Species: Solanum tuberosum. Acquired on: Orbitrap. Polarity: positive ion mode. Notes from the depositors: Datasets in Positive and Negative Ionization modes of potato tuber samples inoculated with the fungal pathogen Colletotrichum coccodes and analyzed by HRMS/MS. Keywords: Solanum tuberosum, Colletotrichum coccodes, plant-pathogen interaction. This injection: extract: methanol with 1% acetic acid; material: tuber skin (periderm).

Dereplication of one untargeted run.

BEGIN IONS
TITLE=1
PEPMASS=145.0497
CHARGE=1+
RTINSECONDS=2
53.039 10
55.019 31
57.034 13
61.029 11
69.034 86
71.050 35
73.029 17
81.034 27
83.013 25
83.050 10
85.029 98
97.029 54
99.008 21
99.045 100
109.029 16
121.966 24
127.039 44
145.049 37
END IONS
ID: The ion is C6H9O4+.
Assigned peaks: 53.039 = C4H5+ loss of C2H4O4; 55.019 = C3H3O+ loss of C3H6O3; 57.034 = C3H5O+ loss of C3H4O3; 61.029 = C2H5O2+ loss of C4H4O2; 69.034 = C4H5O+ loss of C2H4O3; 71.050 = C4H7O+ loss of C2H2O3; 73.029 = C3H5O2+ loss of C3H4O2; 81.034 = C5H5O+ loss of CH2O2 + H2O; 83.013 = C4H3O2+ loss of C2H6O2; 83.050 = C5H7O+ loss of CH2O3; 85.029 = C4H5O2+ loss of C2H4O2; 97.029 = C5H5O2+ loss of CH4O2; 99.008 = C4H3O3+ loss of C2H6O; 99.045 = C5H7O2+ loss of CH2O2; 109.029 = C6H5O2+ loss of 2 H2O; 127.039 = C6H7O3+ loss of H2O; 145.049 = precursor

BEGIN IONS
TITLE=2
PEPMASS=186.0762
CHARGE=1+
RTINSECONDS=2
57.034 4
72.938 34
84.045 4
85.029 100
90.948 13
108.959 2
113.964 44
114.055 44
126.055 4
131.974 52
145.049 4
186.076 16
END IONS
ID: The ion is C8H12NO4+.
Assigned peaks: 57.034 = C3H5O+; 84.045 = C4H6NO+; 85.029 = C4H5O2+; 114.055 = C5H8NO2+ loss of C3H4O2; 126.055 = C6H8NO2+ loss of C2H4O2; 186.076 = precursor

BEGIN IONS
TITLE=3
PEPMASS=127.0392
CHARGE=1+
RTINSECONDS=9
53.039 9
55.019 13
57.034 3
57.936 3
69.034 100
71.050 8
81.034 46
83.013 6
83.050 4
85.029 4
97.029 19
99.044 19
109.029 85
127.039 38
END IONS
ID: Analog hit: Monomethyl glutaric acid | COC(=O)CCCC(=O)O | [M+H-H2O]+ | delta -2.0157 | -H2. Ion formula C6H7O3+. The formula is firmer than the structure.
Assigned peaks: 53.039 = C4H5+ loss of C2H2O3; 55.019 = C3H3O+ loss of C3H4O2; 57.034 = C3H5O+ loss of C3H2O2; 69.034 = C4H5O+ loss of C2H2O2; 71.050 = C4H7O+ loss of C2O2; 81.034 = C5H5O+ loss of CH2O2; 83.013 = C4H3O2+ loss of C2H4O; 83.050 = C5H7O+ loss of CO2; 85.029 = C4H5O2+ loss of C2H2O; 97.029 = C5H5O2+ loss of CH2O; 99.044 = C5H7O2+ loss of CO; 109.029 = C6H5O2+ loss of H2O; 127.039 = precursor

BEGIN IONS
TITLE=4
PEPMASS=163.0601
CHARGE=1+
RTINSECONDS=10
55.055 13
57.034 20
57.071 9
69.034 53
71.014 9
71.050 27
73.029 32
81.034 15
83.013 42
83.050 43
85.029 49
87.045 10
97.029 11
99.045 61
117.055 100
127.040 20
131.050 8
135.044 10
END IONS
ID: The ion is C6H11O5+.
Assigned peaks: 55.055 = C4H7+; 57.034 = C3H5O+; 57.071 = C4H9+; 69.034 = C4H5O+ loss of C2H6O4; 71.014 = C3H3O2+ loss of C3H8O3; 71.050 = C4H7O+ loss of C2H4O4; 73.029 = C3H5O2+ loss of C3H6O3; 81.034 = C5H5O+ loss of CH6O4; 83.013 = C4H3O2+ loss of C2H8O3; 83.050 = C5H7O+ loss of CH4O4; 85.029 = C4H5O2+ loss of C2H6O3; 87.045 = C4H7O2+ loss of C2H4O3; 97.029 = C5H5O2+ loss of CH6O3; 99.045 = C5H7O2+ loss of CH2O2 + H2O; 117.055 = C5H9O3+ loss of CH2O2; 127.040 = C6H7O3+ loss of 2 H2O

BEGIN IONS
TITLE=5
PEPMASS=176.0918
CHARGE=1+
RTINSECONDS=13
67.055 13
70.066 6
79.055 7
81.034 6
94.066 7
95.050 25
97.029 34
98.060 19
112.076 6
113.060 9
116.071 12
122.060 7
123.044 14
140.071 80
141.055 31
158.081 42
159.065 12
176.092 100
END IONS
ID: Likely formula C7H13NO4 ([M+H]+, ion C7H14NO4+).
Chance of each structure for C7H13NO4 [M+H]+: 0.07 Calistegin B2, OC1C2CCC(O)(N2)C(O)C1O; 0.06 3,5-dihydroxy-7-iminoheptanoic acid, N=CCC(O)CC(O)CC(=O)O; 0.87 none of these
Assigned peaks: 67.055 = C5H7+; 70.066 = C4H8N+; 79.055 = C6H7+ loss of CH7NO4; 81.034 = C5H5O+ loss of C2H9NO3; 94.066 = C6H8N+ loss of CH6O4; 95.050 = C6H7O+ loss of CH7NO3; 97.029 = C5H5O2+ loss of C2H9NO2; 98.060 = C5H8NO+ loss of C2H6O3; 112.076 = C6H10NO+ loss of CH2O2 + H2O; 113.060 = C6H9O2+ loss of CH5NO2; 116.071 = C5H10NO2+ loss of C2H4O2; 122.060 = C7H8NO+ loss of 3 H2O; 123.044 = C7H7O2+ loss of 2 H2O + NH3; 140.071 = C7H10NO2+ loss of 2 H2O; 141.055 = C7H9O3+ loss of H2O + NH3; 158.081 = C7H12NO3+ loss of H2O; 159.065 = C7H11O4+ loss of NH3; 176.092 = precursor
